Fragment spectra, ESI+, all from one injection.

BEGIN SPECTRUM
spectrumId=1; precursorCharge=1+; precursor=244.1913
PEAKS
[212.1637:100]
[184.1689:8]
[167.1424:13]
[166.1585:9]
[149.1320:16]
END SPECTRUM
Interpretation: Likely formula C13H25NO3 ([M+H]+, ion C13H26NO3+). Observed at 7.3 min.
Peaks: 212.1637 = C12H22NO2+ loss of CH4O; 184.1689 = C11H22NO+ loss of C2H4O2; 167.1424 = C11H19O+ loss of C2H7NO2; 166.1585 = C11H20N+ loss of C2H6O3; 149.1320 = C11H17+ loss of C2H9NO3

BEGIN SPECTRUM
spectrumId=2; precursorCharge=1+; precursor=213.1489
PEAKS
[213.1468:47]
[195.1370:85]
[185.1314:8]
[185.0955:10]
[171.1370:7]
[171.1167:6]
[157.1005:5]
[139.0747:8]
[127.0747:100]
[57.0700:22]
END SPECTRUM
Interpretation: Likely formula C12H20O3 ([M+H]+, ion C12H21O3+). Observed at 7.7 min.
Peaks: 213.1468 = precursor; 195.1370 = C12H19O2+ loss of H2O; 171.1370 = C10H19O2+ loss of C2H2O; 139.0747 = C8H11O2+ loss of C4H10O; 127.0747 = C7H11O2+ loss of C5H10O; 57.0700 = C4H9+

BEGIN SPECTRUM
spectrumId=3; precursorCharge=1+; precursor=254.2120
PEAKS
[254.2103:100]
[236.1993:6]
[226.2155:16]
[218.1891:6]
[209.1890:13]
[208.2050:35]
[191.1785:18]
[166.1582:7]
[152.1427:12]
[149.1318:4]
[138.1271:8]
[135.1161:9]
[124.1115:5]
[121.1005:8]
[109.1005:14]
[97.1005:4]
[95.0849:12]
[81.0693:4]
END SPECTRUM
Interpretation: Ion formula C15H28NO2+; adduct and structure open. Observed at 7.8 min.
Peaks: 254.2103 = precursor; 236.1993 = C15H26NO+ loss of H2O; 226.2155 = C14H28NO+ loss of CO; 218.1891 = C15H24N+ loss of 2 H2O; 209.1890 = C14H25O+ loss of CH3NO; 208.2050 = C14H26N+ loss of CH2O2; 191.1785 = C14H23+ loss of CH5NO2; 166.1582 = C11H20N+ loss of C4H8O2; 152.1427 = C10H18N+; 149.1318 = C11H17+; 138.1271 = C9H16N+; 135.1161 = C10H15+; 124.1115 = C8H14N+; 121.1005 = C9H13+; 109.1005 = C8H13+; 97.1005 = C7H13+; 95.0849 = C7H11+; 81.0693 = C6H9+

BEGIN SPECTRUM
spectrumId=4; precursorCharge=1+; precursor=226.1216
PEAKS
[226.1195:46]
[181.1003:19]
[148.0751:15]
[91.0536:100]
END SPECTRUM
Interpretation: Likely formula C15H15NO ([M+H]+, ion C15H16NO+). Observed at 8.0 min.
Peaks: 226.1195 = precursor; 181.1003 = C14H13+ loss of CH3NO; 148.0751 = C9H10NO+ loss of C6H6; 91.0536 = C7H7+
Chance of each structure for C15H15NO [M+H]+: N,N-dibenzylformamide, O=CN(Cc1ccccc1)Cc1ccccc1 (35%); N-Benzyl-2-phenylacetamide, O=C(Cc1ccccc1)NCc1ccccc1 (12%); not listed (53%)

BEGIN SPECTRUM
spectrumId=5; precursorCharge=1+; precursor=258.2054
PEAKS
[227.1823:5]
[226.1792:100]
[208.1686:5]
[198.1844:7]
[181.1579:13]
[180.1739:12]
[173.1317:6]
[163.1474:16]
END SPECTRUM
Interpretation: Likely formula C14H27NO3 ([M+H]+, ion C14H28NO3+). Class: Fatty Acyls. Observed at 8.1 min.
Peaks: 226.1792 = C13H24NO2+ loss of CH4O; 208.1686 = C13H22NO+ loss of CH6O2; 198.1844 = C12H24NO+ loss of C2H4O2; 181.1579 = C12H21O+ loss of C2H7NO2; 180.1739 = C12H22N+ loss of C2H6O3; 173.1317 = C13H17+ loss of CH11NO3; 163.1474 = C12H19+ loss of C2H9NO3
Chance of each structure for C14H27NO3 [M+H]+: COC(=O)CCCCCCCCCCCC(N)=O (in silico) (9%); 14-amino-14-oxotetradecanoic acid, NC(=O)CCCCCCCCCCCCC(=O)O (in silico) (3%); not listed (88%)

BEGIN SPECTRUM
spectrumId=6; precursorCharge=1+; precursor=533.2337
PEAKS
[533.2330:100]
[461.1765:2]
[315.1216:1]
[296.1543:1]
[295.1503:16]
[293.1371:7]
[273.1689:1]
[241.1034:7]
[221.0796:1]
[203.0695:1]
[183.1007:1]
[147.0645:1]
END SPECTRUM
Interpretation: Likely formula C26H38O10 ([M+Na]+, ion C26H38NaO10+). Observed at 8.1 min.
Peaks: 533.2330 = precursor; 315.1216 = C18H19O5+; 295.1503 = C14H24NaO5+; 293.1371 = C16H21O5+; 273.1689 = C14H25O5+; 241.1034 = C10H18NaO5+; 221.0796 = C12H13O4+; 203.0695 = C12H11O3+; 183.1007 = C10H15O3+; 147.0645 = C6H11O4+

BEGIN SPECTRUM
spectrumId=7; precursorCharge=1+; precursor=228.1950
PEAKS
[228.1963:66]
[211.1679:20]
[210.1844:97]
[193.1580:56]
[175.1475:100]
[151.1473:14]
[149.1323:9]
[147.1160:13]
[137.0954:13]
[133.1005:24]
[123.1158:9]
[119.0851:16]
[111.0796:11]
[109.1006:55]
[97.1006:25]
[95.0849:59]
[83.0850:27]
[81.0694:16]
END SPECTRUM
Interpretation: Ion formula C13H26NO2+; adduct and structure open. Class: Fatty Acyls. Observed at 8.3 min.
Peaks: 228.1963 = precursor; 211.1679 = C13H23O2+ loss of NH3; 210.1844 = C13H24NO+ loss of H2O; 193.1580 = C13H21O+ loss of H2O + NH3; 175.1475 = C13H19+ loss of 2 H2O + NH3; 151.1473 = C11H19+ loss of C2H7NO2; 149.1323 = C11H17+ loss of C2H9NO2; 147.1160 = C11H15+ loss of C2H11NO2; 133.1005 = C10H13+ loss of C3H13NO2; 123.1158 = C9H15+; 119.0851 = C9H11+; 111.0796 = C7H11O+; 109.1006 = C8H13+; 97.1006 = C7H13+; 95.0849 = C7H11+; 83.0850 = C6H11+; 81.0694 = C6H9+

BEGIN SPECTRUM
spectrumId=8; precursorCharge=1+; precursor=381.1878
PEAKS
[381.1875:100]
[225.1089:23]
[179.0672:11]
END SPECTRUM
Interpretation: Likely formula C18H30O7 ([M+Na]+, ion C18H30NaO7+). Observed at 8.4 min.
Peaks: 381.1875 = precursor; 225.1089 = C10H18NaO4+; 179.0672 = C8H12NaO3+

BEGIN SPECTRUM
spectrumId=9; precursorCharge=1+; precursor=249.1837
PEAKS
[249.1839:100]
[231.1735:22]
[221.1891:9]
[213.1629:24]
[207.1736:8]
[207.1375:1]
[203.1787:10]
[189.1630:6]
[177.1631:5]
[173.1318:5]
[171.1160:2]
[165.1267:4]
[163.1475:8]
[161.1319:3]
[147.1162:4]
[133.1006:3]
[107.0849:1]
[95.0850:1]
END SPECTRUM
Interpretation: Ion formula C16H25O2+; adduct and structure open. Observed at 8.9 min.
Peaks: 249.1839 = precursor; 231.1735 = C16H23O+ loss of H2O; 221.1891 = C15H25O+ loss of CO; 213.1629 = C16H21+ loss of 2 H2O; 207.1736 = C14H23O+ loss of C2H2O; 207.1375 = C13H19O2+ loss of C3H6; 203.1787 = C15H23+ loss of CH2O2; 189.1630 = C14H21+ loss of C2H4O2; 177.1631 = C13H21+ loss of C3H4O2; 173.1318 = C13H17+ loss of C3H8O2; 171.1160 = C13H15+ loss of C3H10O2; 165.1267 = C11H17O+ loss of C5H8O; 163.1475 = C12H19+ loss of C4H6O2; 161.1319 = C12H17+ loss of C4H8O2; 147.1162 = C11H15+; 133.1006 = C10H13+; 107.0849 = C8H11+; 95.0850 = C7H11+

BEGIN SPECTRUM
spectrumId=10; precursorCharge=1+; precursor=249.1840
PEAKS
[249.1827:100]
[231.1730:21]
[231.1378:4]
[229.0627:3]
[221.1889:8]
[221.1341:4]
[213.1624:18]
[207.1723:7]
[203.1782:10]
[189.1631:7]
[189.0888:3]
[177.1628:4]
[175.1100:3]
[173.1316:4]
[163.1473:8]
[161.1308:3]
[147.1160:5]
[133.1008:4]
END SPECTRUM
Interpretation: Ion formula C16H25O2+; adduct and structure open. Observed at 8.9 min.
Peaks: 249.1827 = precursor; 231.1730 = C16H23O+ loss of H2O; 221.1889 = C15H25O+ loss of CO; 213.1624 = C16H21+ loss of 2 H2O; 207.1723 = C14H23O+ loss of C2H2O; 203.1782 = C15H23+ loss of CH2O2; 189.1631 = C14H21+ loss of C2H4O2; 177.1628 = C13H21+ loss of C3H4O2; 175.1100 = C12H15O+ loss of C4H10O; 173.1316 = C13H17+ loss of C3H8O2; 163.1473 = C12H19+ loss of C4H6O2; 161.1308 = C12H17+ loss of C4H8O2; 147.1160 = C11H15+; 133.1008 = C10H13+

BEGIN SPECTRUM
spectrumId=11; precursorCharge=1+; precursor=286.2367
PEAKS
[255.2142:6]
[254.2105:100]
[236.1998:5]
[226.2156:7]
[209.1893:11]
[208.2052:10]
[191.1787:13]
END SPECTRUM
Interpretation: Likely formula C16H31NO3 ([M+H]+, ion C16H32NO3+). Observed at 9.0 min.
Peaks: 254.2105 = C15H28NO2+ loss of CH4O; 236.1998 = C15H26NO+ loss of CH6O2; 226.2156 = C14H28NO+ loss of C2H4O2; 209.1893 = C14H25O+ loss of C2H7NO2; 208.2052 = C14H26N+ loss of C2H6O3; 191.1787 = C14H23+ loss of C2H9NO3

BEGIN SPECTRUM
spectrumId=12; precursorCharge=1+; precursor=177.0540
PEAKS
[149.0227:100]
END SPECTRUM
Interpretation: Ion formula C10H9O3+; adduct and structure open. Observed at 9.1 min.
Peaks: 149.0227 = C8H5O3+ loss of C2H4
Chance of each structure: Monoethyl phthalate, CCOC(=O)c1ccccc1C(=O)O as [M+H-H2O]+ (30%); 3,4-dihydro-2-benzoxepine-1,5-dione, O=C1CCOC(=O)c2ccccc21 as [M+H]+ (6%); not listed (64%)

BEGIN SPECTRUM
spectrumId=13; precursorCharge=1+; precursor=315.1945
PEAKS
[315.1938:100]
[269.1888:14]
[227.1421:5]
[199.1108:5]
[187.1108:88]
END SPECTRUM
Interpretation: [M+H]+, C20H26O3, CC(C)c1ccc2c(c1)C(=O)CC1C(C)(C(=O)O)CCCC21C, 1,4a-dimethyl-9-oxo-7-propan-2-yl-3,4,10,10a-tetrahydro-2H-phenanthrene-1-carboxylic acid [level 2]. Compound class: Prenol lipids. Observed at 9.2 min.
Peaks: 315.1938 = precursor; 269.1888 = C19H25O+ loss of CH2O2; 227.1421 = C16H19O+ loss of C4H8O2; 199.1108 = C14H15O+; 187.1108 = C13H15O+

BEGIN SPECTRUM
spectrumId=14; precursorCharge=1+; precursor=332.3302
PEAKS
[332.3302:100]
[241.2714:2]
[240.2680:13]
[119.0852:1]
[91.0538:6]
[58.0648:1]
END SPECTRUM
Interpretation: Ion formula C23H42N+; adduct and structure open. Class: Benzene and substituted derivatives. Observed at 9.3 min.
Peaks: 332.3302 = precursor; 240.2680 = C16H34N+ loss of C7H8; 119.0852 = C9H11+; 91.0538 = C7H7+; 58.0648 = C3H8N+

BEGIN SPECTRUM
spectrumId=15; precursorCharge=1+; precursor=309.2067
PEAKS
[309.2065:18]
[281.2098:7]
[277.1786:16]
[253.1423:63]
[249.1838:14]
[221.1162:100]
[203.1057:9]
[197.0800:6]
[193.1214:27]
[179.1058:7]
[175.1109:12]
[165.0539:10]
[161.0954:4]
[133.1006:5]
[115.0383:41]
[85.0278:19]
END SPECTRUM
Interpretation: Likely formula C18H28O4 ([M+H]+, ion C18H29O4+). Observed at 9.4 min.
Peaks: 309.2065 = precursor; 281.2098 = C17H29O3+ loss of CO; 277.1786 = C17H25O3+ loss of CH4O; 253.1423 = C14H21O4+ loss of C4H8; 249.1838 = C16H25O2+ loss of C2H4O2; 221.1162 = C13H17O3+ loss of C5H12O; 197.0800 = C10H13O4+; 193.1214 = C12H17O2+; 179.1058 = C11H15O2+; 175.1109 = C12H15O+; 165.0539 = C9H9O3+; 161.0954 = C11H13O+; 133.1006 = C10H13+; 115.0383 = C5H7O3+; 85.0278 = C4H5O2+

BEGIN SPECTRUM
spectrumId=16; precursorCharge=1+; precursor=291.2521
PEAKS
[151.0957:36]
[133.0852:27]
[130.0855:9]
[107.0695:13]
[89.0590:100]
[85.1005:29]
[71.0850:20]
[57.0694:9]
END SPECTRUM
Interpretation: Likely formula C16H34O4 ([M+H]+, ion C16H35O4+). Observed at 9.5 min.
Peaks: 151.0957 = C6H15O4+; 107.0695 = C4H11O3+; 85.1005 = C6H13+; 71.0850 = C5H11+; 57.0694 = C4H9+
Chance of each structure for C16H34O4 [M+H]+: 2-[2-(2-decoxyethoxy)ethoxy]ethanol, CCCCCCCCCCOCCOCCOCCO (30%); 2-[2-[2-(8-methylnonoxy)ethoxy]ethoxy]ethanol, CC(C)CCCCCCCOCCOCCOCCO (16%); 2-[2-[2-(7-methylnonoxy)ethoxy]ethoxy]ethanol, CCC(C)CCCCCCOCCOCCOCCO (6%); 2-[2-[2-(3-methylnonoxy)ethoxy]ethoxy]ethanol, CCCCCCC(C)CCOCCOCCOCCO (6%); not listed (42%)

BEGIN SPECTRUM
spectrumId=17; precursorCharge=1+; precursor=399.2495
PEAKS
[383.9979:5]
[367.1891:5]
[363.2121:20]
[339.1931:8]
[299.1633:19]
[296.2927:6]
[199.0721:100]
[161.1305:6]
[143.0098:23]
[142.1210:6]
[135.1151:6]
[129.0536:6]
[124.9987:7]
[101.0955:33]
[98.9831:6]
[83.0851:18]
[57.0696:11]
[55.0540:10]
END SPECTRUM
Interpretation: Tri(butoxyethyl)phosphate, CCCCOCCOP(=O)(OCCOCCCC)OCCOCCCC; C18H39O7P, [M+H]+. No standard was run. Class: Organic phosphoric acids and derivatives. Observed at 9.7 min.
Peaks: 199.0721 = C6H16O5P+; 143.0098 = C2H8O5P+; 129.0536 = C6H9O3+; 124.9987 = C2H6O4P+; 101.0955 = C6H13O+; 98.9831 = H4O4P+; 83.0851 = C6H11+; 57.0696 = C4H9+; 55.0540 = C4H7+
Chance of each structure for C18H39O7P [M+H]+: Tri(butoxyethyl)phosphate, CCCCOCCOP(=O)(OCCOCCCC)OCCOCCCC (92%); not listed (8%)

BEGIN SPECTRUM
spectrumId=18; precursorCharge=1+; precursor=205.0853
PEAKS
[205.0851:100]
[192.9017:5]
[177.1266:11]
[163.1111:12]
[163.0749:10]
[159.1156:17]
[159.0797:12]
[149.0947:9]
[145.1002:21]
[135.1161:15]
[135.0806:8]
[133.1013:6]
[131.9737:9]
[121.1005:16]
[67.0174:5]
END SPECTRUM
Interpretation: Ion formula C12H13O3+; adduct and structure open. May be an in-source fragment. Observed at 9.8 min.
Peaks: 205.0851 = precursor; 163.0749 = C10H11O2+ loss of C2H2O; 159.0797 = C11H11O+ loss of CH2O2; 149.0947 = C10H13O+ loss of C2O2; 135.0806 = C9H11O+ loss of C3H2O2; 133.1013 = C10H13+ loss of C2O3; 121.1005 = C9H13+ loss of C3O3; 67.0174 = C4H3O+

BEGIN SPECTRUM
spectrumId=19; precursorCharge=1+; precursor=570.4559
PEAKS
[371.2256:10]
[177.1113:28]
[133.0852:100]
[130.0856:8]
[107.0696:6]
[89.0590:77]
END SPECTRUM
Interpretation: Likely formula C29H60O9 ([M+NH4]+, ion C29H64NO9+). Class: Organooxygen compounds. Observed at 10.4 min.
Peaks: 371.2256 = C16H35O9+; 177.1113 = C8H17O4+; 133.0852 = C6H13O3+; 107.0696 = C4H11O3+; 89.0590 = C4H9O2+
Chance of each structure for C29H60O9 [M+NH4]+: CCCCCCCCCCCC(C)OCCOCCOCCOCCOCCOCCOCCOCCO (26%); CCCCCCCCCCCCCOCCOCCOCCOCCOCCOCCOCCOCCO (14%); CCCCCCCCCCC(CC)OCCOCCOCCOCCOCCOCCOCCOCCO (in silico) (4%); CCCCCCC(CCCCCC)OCCOCCOCCOCCOCCOCCOCCOCCO (in silico) (3%); not listed (53%)

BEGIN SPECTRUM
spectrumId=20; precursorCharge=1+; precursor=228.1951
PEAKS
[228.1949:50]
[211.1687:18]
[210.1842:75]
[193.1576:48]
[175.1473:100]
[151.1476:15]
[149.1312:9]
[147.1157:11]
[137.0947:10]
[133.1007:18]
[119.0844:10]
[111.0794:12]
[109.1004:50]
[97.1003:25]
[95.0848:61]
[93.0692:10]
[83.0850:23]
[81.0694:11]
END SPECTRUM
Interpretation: Ion formula C13H26NO2+; adduct and structure open. Class: Fatty Acyls. Observed at 10.9 min.
Peaks: 228.1949 = precursor; 211.1687 = C13H23O2+ loss of NH3; 210.1842 = C13H24NO+ loss of H2O; 193.1576 = C13H21O+ loss of H2O + NH3; 175.1473 = C13H19+ loss of 2 H2O + NH3; 151.1476 = C11H19+ loss of C2H7NO2; 149.1312 = C11H17+ loss of C2H9NO2; 147.1157 = C11H15+ loss of C2H11NO2; 133.1007 = C10H13+ loss of C3H13NO2; 119.0844 = C9H11+; 111.0794 = C7H11O+; 109.1004 = C8H13+; 97.1003 = C7H13+; 95.0848 = C7H11+; 93.0692 = C7H9+; 83.0850 = C6H11+; 81.0694 = C6H9+

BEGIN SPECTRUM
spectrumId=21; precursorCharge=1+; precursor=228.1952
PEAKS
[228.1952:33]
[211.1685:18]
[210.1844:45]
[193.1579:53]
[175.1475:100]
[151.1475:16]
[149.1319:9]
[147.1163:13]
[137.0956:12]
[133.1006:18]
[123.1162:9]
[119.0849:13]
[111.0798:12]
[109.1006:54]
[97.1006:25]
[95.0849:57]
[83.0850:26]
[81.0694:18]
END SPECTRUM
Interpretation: Ion formula C13H26NO2+; adduct and structure open. Class: Fatty Acyls. Observed at 11.0 min.
Peaks: 228.1952 = precursor; 211.1685 = C13H23O2+ loss of NH3; 210.1844 = C13H24NO+ loss of H2O; 193.1579 = C13H21O+ loss of H2O + NH3; 175.1475 = C13H19+ loss of 2 H2O + NH3; 151.1475 = C11H19+ loss of C2H7NO2; 149.1319 = C11H17+ loss of C2H9NO2; 147.1163 = C11H15+ loss of C2H11NO2; 133.1006 = C10H13+ loss of C3H13NO2; 123.1162 = C9H15+; 119.0849 = C9H11+; 111.0798 = C7H11O+; 109.1006 = C8H13+; 97.1006 = C7H13+; 95.0849 = C7H11+; 83.0850 = C6H11+; 81.0694 = C6H9+

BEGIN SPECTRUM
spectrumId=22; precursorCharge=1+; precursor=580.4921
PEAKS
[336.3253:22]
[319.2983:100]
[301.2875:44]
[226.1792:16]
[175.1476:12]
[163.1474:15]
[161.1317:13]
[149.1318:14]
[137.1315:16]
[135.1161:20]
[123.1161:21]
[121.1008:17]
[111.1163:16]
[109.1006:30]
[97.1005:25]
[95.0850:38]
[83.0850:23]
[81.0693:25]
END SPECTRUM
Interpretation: Best ion formula, uncertain: C35H66NO5+. Observed at 11.0 min.
Peaks: 336.3253 = C22H42NO+; 319.2983 = C22H39O+; 301.2875 = C22H37+; 226.1792 = C13H24NO2+; 175.1476 = C13H19+; 163.1474 = C12H19+; 161.1317 = C12H17+; 149.1318 = C11H17+; 137.1315 = C10H17+; 135.1161 = C10H15+; 123.1161 = C9H15+; 121.1008 = C9H13+; 111.1163 = C8H15+; 109.1006 = C8H13+; 97.1005 = C7H13+; 95.0850 = C7H11+; 83.0850 = C6H11+; 81.0693 = C6H9+

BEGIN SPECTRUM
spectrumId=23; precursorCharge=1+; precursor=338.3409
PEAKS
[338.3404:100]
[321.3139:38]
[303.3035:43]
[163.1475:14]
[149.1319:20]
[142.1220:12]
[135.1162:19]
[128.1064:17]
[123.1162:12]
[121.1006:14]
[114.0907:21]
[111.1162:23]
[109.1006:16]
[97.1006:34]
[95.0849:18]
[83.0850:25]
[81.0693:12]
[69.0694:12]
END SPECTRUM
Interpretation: Ion formula C22H44NO+; adduct and structure open. Class: Fatty Acyls. May be an in-source fragment. Observed at 11.1 min.
Peaks: 338.3404 = precursor; 321.3139 = C22H41O+ loss of NH3; 303.3035 = C22H39+ loss of H2O + NH3; 163.1475 = C12H19+; 149.1319 = C11H17+; 142.1220 = C8H16NO+; 135.1162 = C10H15+; 128.1064 = C7H14NO+; 123.1162 = C9H15+; 121.1006 = C9H13+; 114.0907 = C6H12NO+; 111.1162 = C8H15+; 109.1006 = C8H13+; 97.1006 = C7H13+; 95.0849 = C7H11+; 83.0850 = C6H11+; 81.0693 = C6H9+; 69.0694 = C5H9+

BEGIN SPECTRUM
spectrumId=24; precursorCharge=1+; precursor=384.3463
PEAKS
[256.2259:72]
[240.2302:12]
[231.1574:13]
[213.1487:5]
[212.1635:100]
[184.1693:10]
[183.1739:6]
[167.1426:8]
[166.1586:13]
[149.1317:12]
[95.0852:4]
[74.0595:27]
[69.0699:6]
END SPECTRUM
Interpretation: Likely formula C23H45NO3 ([M+H]+, ion C23H46NO3+). Class: Fatty Acyls. Observed at 11.1 min.
Peaks: 256.2259 = C15H30NO2+; 240.2302 = C15H30NO+; 212.1635 = C12H22NO2+; 184.1693 = C11H22NO+; 183.1739 = C12H23O+; 167.1426 = C11H19O+; 166.1586 = C11H20N+; 149.1317 = C11H17+; 95.0852 = C7H11+; 74.0595 = C3H8NO+; 69.0699 = C5H9+
Chance of each structure for C23H45NO3 [M+H]+: CCCCCCCCCCCNC(=O)CCCCCCCCCCC(=O)O (in silico) (12%); 11-(dodecanoylamino)undecanoic acid, CCCCCCCCCCCC(=O)NCCCCCCCCCCC(=O)O (5%); not listed (83%)

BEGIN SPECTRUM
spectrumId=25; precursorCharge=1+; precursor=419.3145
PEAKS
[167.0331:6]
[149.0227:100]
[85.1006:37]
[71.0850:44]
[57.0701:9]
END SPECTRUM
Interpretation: The ion is best explained as C26H43O4+. Observed at 11.7 min.
Peaks: 167.0331 = C8H7O4+; 149.0227 = C8H5O3+; 85.1006 = C6H13+; 71.0850 = C5H11+; 57.0701 = C4H9+

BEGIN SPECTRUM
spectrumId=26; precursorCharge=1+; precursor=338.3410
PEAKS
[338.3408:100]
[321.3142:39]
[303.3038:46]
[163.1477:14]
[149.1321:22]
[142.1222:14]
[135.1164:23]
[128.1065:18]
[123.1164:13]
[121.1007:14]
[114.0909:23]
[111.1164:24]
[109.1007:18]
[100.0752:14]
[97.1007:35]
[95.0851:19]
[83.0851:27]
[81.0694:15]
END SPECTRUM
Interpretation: Likely formula C22H43NO ([M+H]+, ion C22H44NO+). Class: Fatty Acyls. Observed at 12.0 min.
Peaks: 338.3408 = precursor; 321.3142 = C22H41O+ loss of NH3; 303.3038 = C22H39+ loss of H2O + NH3; 163.1477 = C12H19+; 149.1321 = C11H17+; 142.1222 = C8H16NO+; 135.1164 = C10H15+; 128.1065 = C7H14NO+; 123.1164 = C9H15+; 121.1007 = C9H13+; 114.0909 = C6H12NO+; 111.1164 = C8H15+; 109.1007 = C8H13+; 100.0752 = C5H10NO+; 97.1007 = C7H13+; 95.0851 = C7H11+; 83.0851 = C6H11+; 81.0694 = C6H9+

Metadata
Source given for the study: environmental samples
Acquired on: Q Exactive
Setting: GOSHIP cruise, Pacific, deep water (>500 m)
Material: deep seawater dissolved organic matter
Project: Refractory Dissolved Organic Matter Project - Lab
